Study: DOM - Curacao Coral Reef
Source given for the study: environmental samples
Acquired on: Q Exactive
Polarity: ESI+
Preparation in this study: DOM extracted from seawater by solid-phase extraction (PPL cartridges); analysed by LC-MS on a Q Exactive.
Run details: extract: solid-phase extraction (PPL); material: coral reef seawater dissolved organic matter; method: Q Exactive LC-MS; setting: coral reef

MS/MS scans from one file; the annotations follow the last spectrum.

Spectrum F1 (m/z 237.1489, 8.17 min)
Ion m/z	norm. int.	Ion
177.127	999	C12H17O+ loss of C2H4O2
205.122	972	C13H17O2+ loss of CH4O
121.065	177	C8H9O+ loss of C6H12O2
237.148	177	C14H21O3+ (precursor)
192.138	167
109.101	107	C8H13+ loss of C6H8O3
159.117	100	C12H15+ loss of C2H6O3
219.138	99	C14H19O2+ loss of H2O
163.112	67	C11H15O+ loss of C3H6O2
119.049	65	C8H7O+ loss of C6H14O2
135.117	56	C10H15+ loss of C4H6O3
107.085	56	C8H11+ loss of C6H10O3
93.070	55	C7H9+ loss of C7H12O3
121.101	55	C9H13+ loss of C5H8O3
177.093	55
119.086	55	C9H11+ loss of C5H10O3
191.143	54	C13H19O+ loss of CH2O2
173.133	50	C13H17+ loss of CH2O2 + H2O
131.086	45	C10H11+ loss of C4H10O3
133.101	44	C10H13+ loss of C4H8O3
145.101	43	C11H13+ loss of C3H8O3
95.086	41	C7H11+ loss of C7H10O3
161.132	39
109.065	35
123.080	34
105.070	34
135.080	33
81.070	32
149.096	32
163.076	32
149.133	29
187.111	27
159.081	26
91.054	25
161.097	24
219.104	24
Spectrum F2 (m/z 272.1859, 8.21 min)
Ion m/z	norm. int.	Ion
149.133	999	C11H17+ loss of C3H9NO4
167.143	345	C11H19O+ loss of C3H7NO3
212.165	257	C12H22NO2+ loss of C2H4O2
223.133	254	C13H19O3+ loss of CH7NO
245.175	211	C13H25O4+ loss of HCN
93.070	200	C7H9+ loss of C7H17NO4
255.159	192	C14H23O4+ loss of NH3
177.127	186	C12H17O+ loss of C2H9NO3
107.086	174	C8H11+ loss of C6H15NO4
159.117	174	C12H15+ loss of C2H11NO4
81.070	165	C6H9+ loss of C8H17NO4
83.086	160	C6H11+ loss of C8H15NO4
195.138	151	C12H19O2+ loss of C2H7NO2
166.159	122	C11H20N+ loss of C3H6O4
97.065	98	C6H9O+ loss of C8H17NO3
121.101	96	C9H13+ loss of C5H13NO4
95.086	89	C7H11+ loss of C7H15NO4
237.148	84	C14H21O3+ loss of H2O + NH3
111.080	77	C7H11O+ loss of C7H15NO3
213.149	75	C12H21O3+ loss of C2H5NO
135.117	68	C10H15+ loss of C4H11NO4
209.153	65	C13H21O2+ loss of CH5NO2
79.054	64	C6H7+ loss of C8H19NO4
109.101	54	C8H13+ loss of C6H13NO4
187.111	52	C13H15O+ loss of CH11NO3
141.091	36
99.080	35
97.101	34
85.065	33
133.101	33
205.123	32
127.075	32
123.080	29
123.117	27
137.096	26
119.086	26
Spectrum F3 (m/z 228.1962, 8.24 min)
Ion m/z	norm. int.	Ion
95.086	999	C7H11+ loss of C6H15NO2
175.148	681	C13H19+ loss of 2 H2O + NH3
109.101	649	C8H13+ loss of C5H13NO2
81.070	407	C6H9+ loss of C7H17NO2
83.086	364	C6H11+ loss of C7H15NO2
193.159	280	C13H21O+ loss of H2O + NH3
97.101	242	C7H13+ loss of C6H13NO2
133.101	200	C10H13+ loss of C3H13NO2
119.086	161	C9H11+ loss of C4H15NO2
128.071	133	C6H10NO2+ loss of C7H16
93.070	124	C7H9+ loss of C6H17NO2
147.117	120	C11H15+ loss of C2H11NO2
228.197	114	C13H26NO2+ (precursor)
111.080	106	C7H11O+ loss of C6H15NO
151.148	103	C11H19+ loss of C2H7NO2
97.065	103	C6H9O+ loss of C7H17NO
123.117	92	C9H15+ loss of C4H11NO2
107.086	88	C8H11+ loss of C5H15NO2
149.133	80	C11H17+ loss of C2H9NO2
137.096	79
105.070	70	C8H9+ loss of C5H17NO2
85.065	68	C5H9O+ loss of C8H17NO
135.117	68	C10H15+ loss of C3H11NO2
211.170	65	C13H23O2+ loss of NH3
151.112	64	C10H15O+ loss of C3H11NO
91.054	63	C7H7+ loss of C6H19NO2
121.101	62	C9H13+ loss of C4H13NO2
84.081	56	C5H10N+ loss of C8H16O2
123.081	55	C8H11O+ loss of C5H15NO
168.110	53
79.054	44	C6H7+ loss of C7H19NO2
99.081	39
111.117	38
172.098	38
128.107	35
125.096	31
Spectrum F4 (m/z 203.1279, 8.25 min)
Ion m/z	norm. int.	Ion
83.086	999	C6H11+ loss of C4H8O4
111.080	753	C7H11O+ loss of C3H8O3
189.112	631	C9H17O4+ loss of CH2
111.044	528	C6H7O2+ loss of C4H12O2
115.075	383	C6H11O2+ loss of C4H8O2
139.075	376	C8H11O2+ loss of C2H8O2
157.086	353	C8H13O3+ loss of C2H6O
143.070	334	C7H11O3+ loss of C3H8O
161.081	270	C7H13O4+ loss of C3H6
129.055	221	C6H9O3+ loss of C4H10O
143.107	162	C8H15O2+ loss of C2H4O2
101.060	81	C5H9O2+ loss of C5H10O2
97.065	76	C6H9O+ loss of C4H10O3
83.049	70	C5H7O+ loss of C5H12O3
129.091	57	C7H13O2+ loss of C3H6O2
171.101	55	C9H15O3+ loss of CH4O
93.070	52	C7H9+ loss of C3H10O4
147.065	44	C6H11O4+ loss of C4H8
121.065	44	C8H9O+ loss of C2H10O3
125.096	44	C8H13O+ loss of C2H6O3
95.086	39
161.987	33
79.054	25
139.053	18
101.096	13
203.127	11	C10H19O4+ (precursor)
95.049	10
Spectrum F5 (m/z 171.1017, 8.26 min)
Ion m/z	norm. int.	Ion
83.086	999	C6H11+ loss of C3H4O3
101.060	496	C5H9O2+ loss of C4H6O
111.044	276	C6H7O2+ loss of C3H8O
111.080	257	C7H11O+ loss of C2H4O2
83.049	142	C5H7O+ loss of C4H8O2
93.070	137	C7H9+ loss of C2H6O3
129.055	130	C6H9O3+ loss of C3H6
125.133	101
89.071	95
97.065	92	C6H9O+ loss of C3H6O2
88.953	65
111.117	63
95.086	63	C7H11+ loss of C2H4O3
156.094	59
143.086	47
97.101	46	C7H13+ loss of C2H2O3
125.096	45	C8H13O+ loss of CH2O2
147.065	44
81.070	41	C6H9+ loss of C3H6O3
100.112	40
79.054	37
139.075	35
91.054	33
107.086	33
153.128	32
128.062	32
157.086	31
135.117	30
121.065	27
148.018	25
139.112	23
115.076	21
129.091	21
95.049	21
109.101	20
130.008	18
Spectrum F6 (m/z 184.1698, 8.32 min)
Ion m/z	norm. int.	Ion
184.170	999	C11H22NO+ (precursor)
83.086	334	C6H11+ loss of C5H11NO
149.133	311	C11H17+ loss of H2O + NH3
167.143	241	C11H19O+ loss of NH3
114.091	136	C6H12NO+ loss of C5H10
97.065	133	C6H9O+ loss of C5H13N
95.086	126	C7H11+ loss of C4H11NO
81.070	119	C6H9+ loss of C5H13NO
93.070	111	C7H9+ loss of C4H13NO
109.101	98	C8H13+ loss of C3H9NO
100.076	85	C5H10NO+ loss of C6H12
96.089	77
166.130	76
121.101	74	C9H13+ loss of C2H9NO
124.120	69
111.080	67	C7H11O+ loss of C4H11N
107.086	64	C8H11+ loss of C3H11NO
113.964	62
138.136	61
86.060	59	C4H8NO+ loss of C7H14
128.107	56	C7H14NO+ loss of C4H8
102.092	49	C5H12NO+ loss of C6H10
142.159	48	C9H20N+ loss of C2H2O
148.121	47
124.084	43
125.096	40	C8H13O+ loss of C3H9N
110.105	36
82.073	33
79.054	30	C6H7+ loss of C5H15NO
114.965	30
124.112	30	C8H14N+ loss of C3H8O
122.105	29
110.059	28
110.068	28
85.065	27	C5H9O+ loss of C6H13N
86.096	25	C5H12N+ loss of C6H10O
Spectrum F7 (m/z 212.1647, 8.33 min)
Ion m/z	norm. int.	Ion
212.165	999	C12H22NO2+ (precursor)
166.159	930	C11H20N+ loss of CH2O2
149.133	689	C11H17+ loss of CH5NO2
83.086	354	C6H11+ loss of C6H11NO2
93.070	295	C7H9+ loss of C5H13NO2
81.070	277	C6H9+ loss of C6H13NO2
107.086	213	C8H11+ loss of C4H11NO2
167.143	205	C11H19O+ loss of CH3NO
121.101	152	C9H13+ loss of C3H9NO2
95.086	139	C7H11+ loss of C5H11NO2
184.170	136	C11H22NO+ loss of CO
97.065	133	C6H9O+ loss of C6H13NO
111.081	129	C7H11O+ loss of C5H11NO
159.117	118	C12H15+ loss of 2 H2O + NH3
100.076	108	C5H10NO+ loss of C7H12O
109.101	101	C8H13+ loss of C4H9NO2
194.154	94	C12H20NO+ loss of H2O
114.091	81	C6H12NO+ loss of C6H10O
135.117	80	C10H15+ loss of C2H7NO2
79.054	71	C6H7+ loss of C6H15NO2
97.101	64	C7H13+ loss of C5H9NO2
125.132	53	C9H17+ loss of C3H5NO2
177.127	46	C12H17O+ loss of H2O + NH3
110.096	44	C7H12N+ loss of C5H10O2
128.107	43	C7H14NO+ loss of C5H8O
123.117	42	C9H15+ loss of C3H7NO2
86.060	40	C4H8NO+ loss of C8H14O
96.081	38	C6H10N+ loss of C6H12O2
153.128	38	C10H17O+ loss of C2H5NO
124.112	33
125.096	30
85.065	29
91.054	28
156.102	27
180.048	27
117.070	27
Spectrum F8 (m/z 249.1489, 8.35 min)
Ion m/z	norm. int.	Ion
187.148	999	C14H19+ loss of CH2O3
123.080	776	C8H11O+ loss of C7H10O2
111.044	652	C6H7O2+ loss of C9H14O
207.138	464	C13H19O2+ loss of C2H2O
249.148	396	C15H21O3+ (precursor)
121.101	160	C9H13+ loss of C6H8O3
231.138	135	C15H19O2+ loss of H2O
161.132	132	C12H17+ loss of C3H4O3
107.085	131	C8H11+ loss of C7H10O3
189.127	123	C13H17O+ loss of C2H4O2
147.117	105	C11H15+ loss of C4H6O3
189.091	105	C12H13O2+ loss of C3H8O
145.101	87	C11H13+ loss of C4H8O3
133.101	86	C10H13+ loss of C5H8O3
149.096	80	C10H13O+ loss of C5H8O2
203.143	76	C14H19O+ loss of CH2O2
119.085	66	C9H11+ loss of C6H10O3
217.086	65
185.133	58	C14H17+ loss of CH2O2 + H2O
115.112	53	C7H15O+ loss of C8H6O2
175.111	52	C12H15O+ loss of C3H6O2
105.070	52	C8H9+ loss of C7H12O3
101.060	51	C5H9O2+ loss of C10H12O
173.096	50	C12H13O+ loss of C3H8O2
171.117	48	C13H15+ loss of C2H6O3
191.106	46	C12H15O2+ loss of C3H6O
147.080	46	C10H11O+ loss of C5H10O2
172.125	46
213.128	41	C15H17O+ loss of 2 H2O
117.091	39
231.102	39
161.096	38
157.101	37
173.154	34
175.075	34
159.117	33
Spectrum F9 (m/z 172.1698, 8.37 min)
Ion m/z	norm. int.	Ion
172.170	999	C10H22NO+ (precursor)
116.107	212	C6H14NO+ loss of C4H8
130.159	206	C8H20N+ loss of C2H2O
Spectrum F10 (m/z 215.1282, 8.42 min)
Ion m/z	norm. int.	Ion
151.075	999	C9H11O2+ loss of C2H8O2
123.080	471	C8H11O+ loss of C3H8O3
95.086	195	C7H11+ loss of C4H8O4
155.107	113	C9H15O2+ loss of C2H4O2
141.091	96	C8H13O2+ loss of C3H6O2
183.102	84	C10H15O3+ loss of CH4O
142.004	61
81.070	55	C6H9+ loss of C5H10O4
133.065	46	C9H9O+ loss of C2H10O3
159.030	43
141.000	40
105.070	38
107.086	33
109.101	29
109.065	29
95.049	27
96.052	23
158.027	22
165.164	20
215.126	19	C11H19O4+ (precursor)
83.086	12
123.116	12
79.054	12
165.091	10
169.086	10
Spectrum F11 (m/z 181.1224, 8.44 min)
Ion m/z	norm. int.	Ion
121.101	999	C9H13+ loss of C2H4O2
107.086	977	C8H11+ loss of C3H6O2
149.096	410	C10H13O+ loss of CH4O
93.070	241	C7H9+ loss of C4H8O2
181.122	239	C11H17O2+ (precursor)
105.070	204	C8H9+ loss of C3H8O2
79.054	146	C6H7+ loss of C5H10O2
135.117	85	C10H15+ loss of CH2O2
163.112	81	C11H15O+ loss of H2O
131.085	64	C10H11+ loss of CH6O2
123.080	44	C8H11O+ loss of C3H6O
137.054	37
91.054	36
121.065	35
81.070	35
95.086	27
125.060	26
145.101	26
95.049	25
111.969	22
109.065	19
153.127	17
123.117	17
75.044	17
135.080	15
139.112	15
119.086	14
139.075	14
109.101	11
85.065	11
Spectrum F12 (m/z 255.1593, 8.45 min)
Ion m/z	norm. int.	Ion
195.138	999	C12H19O2+ loss of C2H4O2
109.101	203	C8H13+ loss of C6H10O4
139.075	137	C8H11O2+ loss of C6H12O2
149.133	133	C11H17+ loss of C3H6O4
151.148	129	C11H19+ loss of C3H4O4
167.143	97	C11H19O+ loss of C3H4O3
214.120	96
255.159	95	C14H23O4+ (precursor)
137.096	65	C9H13O+ loss of C5H10O3
95.086	61	C7H11+ loss of C7H12O4
125.096	52	C8H13O+ loss of C6H10O3
141.001	49
158.027	48
107.086	43	C8H11+ loss of C6H12O4
135.081	43	C9H11O+ loss of C5H12O3
191.143	39
177.128	38
193.159	36
111.080	36
153.091	34
135.117	29
121.101	27
123.117	27
83.049	26
100.076	25
237.148	24
123.081	24
119.086	22
209.154	22
151.112	22
175.148	21
95.049	21
214.090	20
93.070	19
223.133	18
159.117	17
Spectrum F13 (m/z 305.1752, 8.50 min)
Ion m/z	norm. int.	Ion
305.174	999	C18H25O4+ (precursor)
287.164	527	C18H23O3+ loss of H2O
227.143	480	C16H19O+ loss of C2H6O3
273.149	338	C17H21O3+ loss of CH4O
259.170	224	C17H23O2+ loss of CH2O2
245.154	216	C16H21O2+ loss of C2H4O2
199.148	203	C15H19+ loss of C3H6O4
241.158	189	C17H21O+ loss of CH2O2 + H2O
159.117	159	C12H15+ loss of C6H10O4
171.080	159	C12H11O+ loss of C6H14O3
245.117	155	C15H17O3+ loss of C3H8O
157.102	154	C12H13+ loss of C6H12O4
107.086	146	C8H11+ loss of C10H14O4
185.096	141	C13H13O+ loss of C5H12O3
203.106	137	C13H15O2+ loss of C5H10O2
133.101	136	C10H13+ loss of C8H12O4
227.108	135	C15H15O2+ loss of C3H10O2
119.086	134	C9H11+ loss of C9H14O4
199.112	130	C14H15O+ loss of C4H10O3
163.112	128	C11H15O+ loss of C7H10O3
185.133	127	C14H17+ loss of C4H8O4
145.101	126	C11H13+ loss of C7H12O4
171.117	124	C13H15+ loss of C5H10O4
187.112	106	C13H15O+ loss of C5H10O3
107.049	105	C7H7O+ loss of C11H18O3
109.065	105	C7H9O+ loss of C11H16O3
109.101	104	C8H13+ loss of C10H12O4
201.128	104	C14H17O+ loss of C4H8O3
173.096	103	C12H13O+ loss of C6H12O3
173.132	102	C13H17+ loss of C5H8O4
161.096	101	C11H13O+ loss of C7H12O3
105.070	99	C8H9+
231.137	98	C15H19O2+ loss of C3H6O2
95.085	97	C7H11+
135.081	89	C9H11O+ loss of C9H14O3
143.085	87	C11H11+ loss of C7H14O4
Spectrum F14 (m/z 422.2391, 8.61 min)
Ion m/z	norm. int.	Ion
245.138	999	C12H21O5+ loss of C7H15NO4
217.107	831	C10H17O5+
387.204	606
111.044	539	C6H7O2+
111.080	345	C7H11O+
189.112	299	C9H17O4+
83.086	284	C6H11+
157.086	267	C8H13O3+
143.070	241	C7H11O3+
175.097	239	C8H15O4+
129.055	222	C6H9O3+
115.075	212	C6H11O2+
213.112	201	C11H17O4+
139.076	160	C8H11O2+
185.081	158	C9H13O4+
161.081	141	C7H13O4+
83.049	113	C5H7O+
405.188	97
373.164	83
97.065	70	C6H9O+
355.154	70
93.070	67	C7H9+
109.101	65	C8H13+
359.185	65
121.101	63	C9H13+
327.159	62
123.080	62	C8H11O+
95.086	62	C7H11+
281.154	56
107.086	56	C8H11+
285.148	55
133.102	53	C10H13+
267.138	49
121.065	49	C8H9O+
157.100	47	C12H13+
143.107	46	C8H15O2+
Spectrum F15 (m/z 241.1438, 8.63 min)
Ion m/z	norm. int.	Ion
227.128	999	C12H19O4+ loss of CH2
163.112	750	C11H15O+ loss of C2H6O3
135.117	445	C10H15+ loss of C3H6O4
145.101	247	C11H13+ loss of C2H8O4
95.086	190	C7H11+ loss of C6H10O4
181.122	179	C11H17O2+ loss of C2H4O2
107.086	150	C8H11+ loss of C5H10O4
93.070	137	C7H9+ loss of C6H12O4
121.101	136	C9H13+ loss of C4H8O4
209.117	94	C12H17O3+ loss of CH4O
81.070	80	C6H9+ loss of C7H12O4
119.086	67	C9H11+ loss of C4H10O4
79.054	63	C6H7+ loss of C7H14O4
191.107	56	C12H15O2+ loss of CH6O2
223.169	51
107.049	50	C7H7O+ loss of C6H14O3
125.060	40	C7H9O2+ loss of C6H12O2
109.101	38
83.086	38
95.049	34
121.065	33
105.070	31
139.075	28
177.164	28
117.070	28
167.107	28
99.044	23
109.065	23
97.065	23
149.096	22
91.054	22
163.148	22
135.081	22
133.101	21
173.096	20
83.049	20
Spectrum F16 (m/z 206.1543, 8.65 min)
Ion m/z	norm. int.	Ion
206.154	999	C13H20NO+ (precursor)
119.049	589	C8H7O+ loss of C5H13N
164.107	565	C10H14NO+ loss of C3H6
133.065	87	C9H9O+ loss of C4H11N
146.096	44	C10H12N+ loss of C3H8O
93.070	41	C7H9+ loss of C6H11NO
165.091	39
118.065	32	C8H8N+ loss of C5H12O
122.060	24	C7H8NO+ loss of C6H12
100.076	17
91.054	15
123.044	11
188.116	10
79.055	9
109.065	8
147.081	6
Spectrum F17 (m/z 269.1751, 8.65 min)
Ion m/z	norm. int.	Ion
111.044	999	C6H7O2+ loss of C9H18O2
159.117	195	C12H15+ loss of C3H10O4
121.101	191	C9H13+ loss of C6H12O4
219.138	144	C14H19O2+ loss of CH6O2
233.154	111	C15H21O2+ loss of 2 H2O
119.085	107	C9H11+ loss of C6H14O4
173.133	94	C13H17+ loss of C2H8O4
83.049	87	C5H7O+ loss of C10H18O3
201.128	72	C14H17O+ loss of CH8O3
95.086	65	C7H11+ loss of C8H14O4
143.070	64	C7H11O3+ loss of C8H14O
183.117	64	C14H15+ loss of CH10O4
133.101	62	C10H13+ loss of C5H12O4
149.096	61	C10H13O+ loss of C5H12O3
157.101	60	C12H13+ loss of C3H12O4
131.085	59	C10H11+ loss of C5H14O4
109.101	59	C8H13+ loss of C7H12O4
177.091	57
107.085	53	C8H11+ loss of C7H14O4
81.070	52	C6H9+ loss of C9H16O4
237.149	50	C14H21O3+ loss of CH4O
251.164	47	C15H23O3+ loss of H2O
105.070	45	C8H9+ loss of C7H16O4
177.127	43	C12H17O+ loss of C3H8O3
191.143	40	C13H19O+ loss of C2H6O3
209.117	38
135.080	38
161.096	38
195.102	38
191.107	38
93.070	37
145.101	36
135.117	36
179.107	36
97.065	35
99.044	35
Spectrum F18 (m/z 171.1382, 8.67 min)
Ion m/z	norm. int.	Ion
83.086	999	C6H11+ loss of C4H8O2
171.138	669	C10H19O2+ (precursor)
125.133	274	C9H17+ loss of CH2O2
153.127	257	C10H17O+ loss of H2O
95.086	138	C7H11+ loss of C3H8O2
135.117	108	C10H15+ loss of 2 H2O
111.080	60	C7H11O+ loss of C3H8O
97.065	58	C6H9O+ loss of C4H10O
88.953	57
109.101	56	C8H13+ loss of C2H6O2
89.071	56
93.070	55	C7H9+ loss of C3H10O2
107.086	54	C8H11+ loss of C2H8O2
101.060	48	C5H9O2+ loss of C5H10
97.102	42	C7H13+ loss of C3H6O2
143.086	41
100.112	41
111.117	36
156.093	27
81.070	24
101.096	23
83.049	21
111.044	21
125.096	19
129.091	16
79.054	15
85.065	15
115.075	14
128.062	13
148.019	13
120.024	11

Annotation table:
F1 (237.1489): Ion formula C14H21O3+; adduct and structure open. (p = 1.00)
F2 (272.1859): Tentative composition C14H26NO4+.
F3 (228.1962): Ion formula C13H26NO2+; adduct and structure open.
F4 (203.1279): Likely formula C10H18O4 ([M+H]+, ion C10H19O4+). (p = 0.78)
F5 (171.1017): Ion formula C9H15O3+; adduct and structure open. (p = 1.00)
F6 (184.1698): Ion formula C11H22NO+; adduct and structure open.
F7 (212.1647): Ion formula C12H22NO2+; adduct and structure open.
F8 (249.1489): Ion formula C15H21O3+; adduct and structure open.
F9 (172.1698): Likely formula C10H21NO ([M+H]+, ion C10H22NO+). (p = 0.99).
Chance of each structure for C10H21NO [M+H]+: N,N-Dibutylacetamide, CCCCN(CCCC)C(C)=O, p=0.39; none of these, p=0.61
F10 (215.1282): Likely formula C11H18O4 ([M+H]+, ion C11H19O4+). (p = 0.93).
Chance of each structure for C11H18O4 [M+H]+: COC(=O)CCC=CCCCC(=O)OC (in silico), p=0.11; dimethyl 2-(4-methylpent-4-enyl)propanedioate, C=C(C)CCCC(C(=O)OC)C(=O)OC, p=0.09; dimethyl (Z)-3-methyloct-2-enedioate, COC(=O)C=C(C)CCCCC(=O)OC, p=0.04; none of these, p=0.76
F11 (181.1224): Ion formula C11H17O2+; adduct and structure open.
F12 (255.1593): Ion formula C14H23O4+; adduct and structure open. (p = 0.99)
F13 (305.1752): Ion formula C18H25O4+; adduct and structure open.
F14 (422.2391): Likely formula C19H32O9 ([M+NH4]+, ion C19H36NO9+).
F15 (241.1438): Likely formula C13H20O4 ([M+H]+, ion C13H21O4+). (p = 0.99)
F16 (206.1543): Likely formula C13H19NO ([M+H]+, ion C13H20NO+).
F17 (269.1751): Likely formula C15H24O4 ([M+H]+, ion C15H25O4+).
F18 (171.1382): Likely formula C10H18O2 ([M+H]+, ion C10H19O2+). Class: Lactones. (p = 0.97)
